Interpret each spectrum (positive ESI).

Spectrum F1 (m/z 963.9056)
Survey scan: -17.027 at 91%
m/z 81.0695 intensité 12
m/z 95.0851 intensité 19 "C7H11+"
m/z 97.1007 intensité 13 "C7H13+"
m/z 265.2510 intensité 12 "C18H33O+"
m/z 577.5142 intensité 45
m/z 578.5181 intensité 63
m/z 605.5452 intensité 24
m/z 606.5495 intensité 39
m/z 661.6081 intensité 19
m/z 662.6121 intensité 45
m/z 663.6231 intensité 46
m/z 664.6273 intensité 100
m/z 689.6376 intensité 28
m/z 690.6426 intensité 69
What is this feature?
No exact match. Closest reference: TG 56:1 ([M+NH4]+ 934.8797), shifted by +29.0265 (+CH3N). Ion C60H119N2O6+, neutral C60H115NO6. Treat the relationship as a lead only. RT 973 s. Energy setting: 27.

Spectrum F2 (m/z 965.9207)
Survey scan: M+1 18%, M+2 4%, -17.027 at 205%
m/z 578.5184 intensité 60
m/z 579.5217 intensité 100
m/z 580.5245 intensité 48
m/z 597.4819 intensité 33
m/z 607.5518 intensité 24
m/z 663.6199 intensité 37 "C43H83O4+"
m/z 664.6251 intensité 50 "C42H82NO4+"
m/z 665.6303 intensité 91
m/z 666.6337 intensité 80 "C42H84NO4+"
m/z 683.5895 intensité 24 "C40H79N2O6+"
m/z 690.6431 intensité 29
m/z 691.6463 intensité 72
m/z 692.6493 intensité 83 "C44H86NO4+"
m/z 709.6060 intensité 27
Which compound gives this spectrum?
Ion formula C60H121N2O6+; adduct and structure open. This ion alone may not settle the call. Estimated probability 0.97. RT 978 s. Energy setting: 27.

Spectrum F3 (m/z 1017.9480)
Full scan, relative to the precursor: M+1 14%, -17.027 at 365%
m/z 81.0693 intensité 31 "C6H9+"
m/z 83.0848 intensité 27 "C6H11+"
m/z 95.0849 intensité 36 "C7H11+"
m/z 602.5196 intensité 53
m/z 603.5224 intensité 81 "C38H69NO4+•"
m/z 604.5243 intensité 50 "C38H70NO4+"
m/z 661.5988 intensité 29 "C42H79NO4+•"
m/z 689.6305 intensité 29 "C44H83NO4+•"
m/z 716.6555 intensité 40 "C46H86NO4+"
m/z 717.6602 intensité 90 "C46H87NO4+•"
m/z 718.6707 intensité 99 "C46H88NO4+"
m/z 719.6773 intensité 92
m/z 720.6807 intensité 100 "C46H90NO4+"
m/z 737.6334 intensité 27 "C44H85N2O6+"
What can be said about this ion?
Ion formula C64H125N2O6+; adduct and structure open. This ion alone may not settle the call. Estimated probability 0.95. RT 981 s. Energy setting: 27.

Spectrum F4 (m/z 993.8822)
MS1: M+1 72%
m/z 81.0693 intensité 1 "C6H9+"
m/z 95.0847 intensité 1 "C7H11+"
m/z 597.4806 intensité 2 "C37H66NaO4+"
m/z 603.5294 intensité 4
m/z 625.5121 intensité 8 "C39H70NaO4+"
m/z 653.5425 intensité 1 "C41H74NaO4+"
m/z 687.6215 intensité 1
m/z 689.6389 intensité 5
m/z 691.6549 intensité 2
m/z 709.6041 intensité 1 "C45H82NaO4+"
m/z 711.6216 intensité 9
m/z 713.6373 intensité 2
m/z 737.6362 intensité 1 "C47H86NaO4+"
m/z 993.8742 intensité 100 "C63H118NaO6+ (precursor)"
Identity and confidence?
Ion formula probably C63H118NaO6+. RT 984 s. Energy setting: 27.

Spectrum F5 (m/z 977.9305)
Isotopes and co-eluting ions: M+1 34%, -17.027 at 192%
m/z 95.0850 intensité 17 "C7H11+"
m/z 109.1005 intensité 16 "C8H13+"
m/z 577.5150 intensité 32
m/z 578.5179 intensité 49
m/z 592.5342 intensité 17
m/z 605.5453 intensité 26
m/z 606.5494 intensité 43
m/z 675.6238 intensité 22
m/z 676.6273 intensité 50
m/z 677.6393 intensité 46 "C44H85O4+"
m/z 678.6430 intensité 100
m/z 690.6441 intensité 16
m/z 703.6555 intensité 18
m/z 704.6586 intensité 46
Identity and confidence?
Ion formula C61H121N2O6+; adduct and structure open. This ion alone may not settle the call. Estimated probability 0.92. RT 986 s. Energy setting: 27.

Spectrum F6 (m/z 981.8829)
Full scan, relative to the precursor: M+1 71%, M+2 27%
m/z 95.0850 intensité 1 "C7H11+"
m/z 109.0956 intensité 3
m/z 109.1003 intensité 2 "C8H13+"
m/z 226.9496 intensité 2
m/z 577.5175 intensité 2
m/z 599.4984 intensité 5 "C37H68NaO4+"
m/z 627.5276 intensité 4 "C39H72NaO4+"
m/z 675.6248 intensité 2
m/z 677.6387 intensité 3
m/z 697.6065 intensité 2 "C44H82NaO4+"
m/z 699.6211 intensité 5
m/z 703.6577 intensité 1
m/z 725.6358 intensité 4 "C46H86NaO4+"
m/z 981.8748 intensité 100 "C62H118NaO6+ (precursor)"
Which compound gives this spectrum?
Ion formula probably C62H118NaO6+. RT 988 s. Energy setting: 27.

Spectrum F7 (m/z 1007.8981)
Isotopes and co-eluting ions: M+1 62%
m/z 95.0847 intensité 3 "C7H11+"
m/z 111.9863 intensité 3
m/z 111.9904 intensité 2
m/z 226.9500 intensité 2
m/z 406.6845 intensité 3
m/z 406.7123 intensité 2
m/z 406.7380 intensité 2
m/z 597.4839 intensité 2 "C37H66NaO4+"
m/z 625.5135 intensité 4 "C39H70NaO4+"
m/z 653.5425 intensité 4 "C41H74NaO4+"
m/z 725.6379 intensité 7
m/z 727.6567 intensité 3
m/z 939.8248 intensité 2 "C59H112NaO6+ (C5H8 lost)"
m/z 1007.8907 intensité 100 "C64H120NaO6+ (precursor)"
Best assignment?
Ion formula probably C64H120NaO6+. RT 990 s. Energy setting: 27.

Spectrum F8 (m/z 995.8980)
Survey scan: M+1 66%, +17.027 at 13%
m/z 95.0849 intensité 1 "C7H11+"
m/z 406.6598 intensité 1
m/z 577.5166 intensité 2
m/z 599.4985 intensité 3 "C37H68NaO4+"
m/z 605.5446 intensité 3
m/z 627.5279 intensité 6 "C39H72NaO4+"
m/z 655.5583 intensité 1 "C41H76NaO4+"
m/z 683.5938 intensité 1 "C43H80NaO4+"
m/z 689.6387 intensité 2
m/z 691.6525 intensité 3
m/z 711.6238 intensité 7 "C45H84NaO4+"
m/z 713.6365 intensité 6
m/z 739.6528 intensité 3 "C47H88NaO4+"
m/z 995.8901 intensité 100 "C63H120NaO6+ (precursor)"
Identity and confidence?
Ion formula probably C63H120NaO6+. RT 997 s. Energy setting: 27.

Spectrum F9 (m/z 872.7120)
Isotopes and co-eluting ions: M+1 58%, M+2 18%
m/z 86.0961 intensité 4
m/z 184.0721 intensité 100 "C5H15NO4P+"
m/z 575.4995 intensité 24 "C37H67O4+"
m/z 599.4993 intensité 11
Which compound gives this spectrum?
PC 42:1, C50H98NO8P, [M+H]+; phosphatidylcholine by its class-specific fragments. RT 1000 s. Energy setting: 27.

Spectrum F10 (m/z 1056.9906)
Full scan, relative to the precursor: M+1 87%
m/z 81.0696 intensité 20 "C6H9+"
m/z 95.0852 intensité 14 "C7H11+"
m/z 109.1007 intensité 16 "C8H13+"
m/z 131.8594 intensité 16
m/z 153.0378 intensité 13 "C4H9O6+"
m/z 226.9507 intensité 17
m/z 407.4481 intensité 21
m/z 407.5015 intensité 15
m/z 601.5150 intensité 65 "C39H69O4+"
m/z 757.7011 intensité 76 "C50H93O4+"
m/z 759.7165 intensité 100 "C50H95O4+"
m/z 950.8833 intensité 16
m/z 1036.5090 intensité 16
Identity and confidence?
Ion formula C68H130NO6+; adduct and structure open. Likely class: Glycerolipids. Estimated probability 0.99. RT 1014 s. Energy setting: 27.

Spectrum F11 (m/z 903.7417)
m/z 81.0695 intensité 7 "C6H9+"
m/z 95.0849 intensité 9 "C7H11+"
m/z 109.1006 intensité 6 "C8H13+"
m/z 148.8441 intensité 8
m/z 265.2505 intensité 7
m/z 601.5162 intensité 20
m/z 602.5182 intensité 21
m/z 603.5306 intensité 43
m/z 604.5341 intensité 81
m/z 605.5453 intensité 15
m/z 606.5483 intensité 25
m/z 621.4835 intensité 12
m/z 623.4963 intensité 19
m/z 903.7346 intensité 100 "C57H100NaO6+ (precursor)"
What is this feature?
C57H100NaO6+; most likely C57H100O6 as [M+Na]+. No structure assigned. Likely class: Glycerolipids. Estimated probability 0.91. RT 1016 s. Energy setting: 27.

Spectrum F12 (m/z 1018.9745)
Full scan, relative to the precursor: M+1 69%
m/z 81.0695 intensité 12 "C6H9+"
m/z 83.0849 intensité 8 "C6H11+"
m/z 95.0851 intensité 15 "C7H11+"
m/z 97.1005 intensité 8 "C7H13+"
m/z 109.1004 intensité 9 "C8H13+"
m/z 265.2506 intensité 11 "C18H33O+"
m/z 577.5145 intensité 49 "C37H69O4+"
m/z 605.5458 intensité 28 "C39H73O4+"
m/z 633.5781 intensité 43 "C41H77O4+"
m/z 661.6099 intensité 28 "C43H81O4+"
m/z 689.6403 intensité 45 "C45H85O4+"
m/z 717.6703 intensité 20 "C47H89O4+"
m/z 719.6864 intensité 100 "C47H91O4+"
m/z 745.7013 intensité 47 "C49H93O4+"
Identity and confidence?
triacylglycerol; TG 62:1; C65H124O6; [M+NH4]+. RT 1019 s. Energy setting: 27.

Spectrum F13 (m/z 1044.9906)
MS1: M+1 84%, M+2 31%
m/z 95.0849 intensité 23 "C7H11+"
m/z 97.1006 intensité 15 "C7H13+"
m/z 109.1004 intensité 16 "C8H13+"
m/z 123.1158 intensité 12 "C9H15+"
m/z 239.2353 intensité 13 "C16H31O+"
m/z 263.2345 intensité 13 "C18H31O+"
m/z 575.4983 intensité 64 "C37H67O4+"
m/z 603.5308 intensité 71 "C39H71O4+"
m/z 659.5923 intensité 17 "C43H79O4+"
m/z 687.6226 intensité 17 "C45H83O4+"
m/z 743.6871 intensité 14 "C49H91O4+"
m/z 745.7015 intensité 100 "C49H93O4+"
m/z 747.7180 intensité 85 "C49H95O4+"
m/z 771.7151 intensité 50 "C51H95O4+"
Identity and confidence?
Ion formula probably C67H130NO6+. RT 1028 s. Energy setting: 27.

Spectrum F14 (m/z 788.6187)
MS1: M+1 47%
m/z 184.0721 intensité 100 "C5H15NO4P+"
m/z 185.0755 intensité 6
What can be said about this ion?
Fragments are those of a phosphatidylcholine. Mass fits PC 36:1, C44H86NO8P, as [M+H]+. RT 1063 s. Energy setting: 27.

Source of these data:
Organism: Helicoverpa armigera
Instrument: Thermo Fusion Tribrid Orbitrap
Sample metadata: time: mid response (12-24 h); medium: artificial diet; treatment: artificial diet (control); material: whole larvae; method: positive mode; sample source: Mid
Project: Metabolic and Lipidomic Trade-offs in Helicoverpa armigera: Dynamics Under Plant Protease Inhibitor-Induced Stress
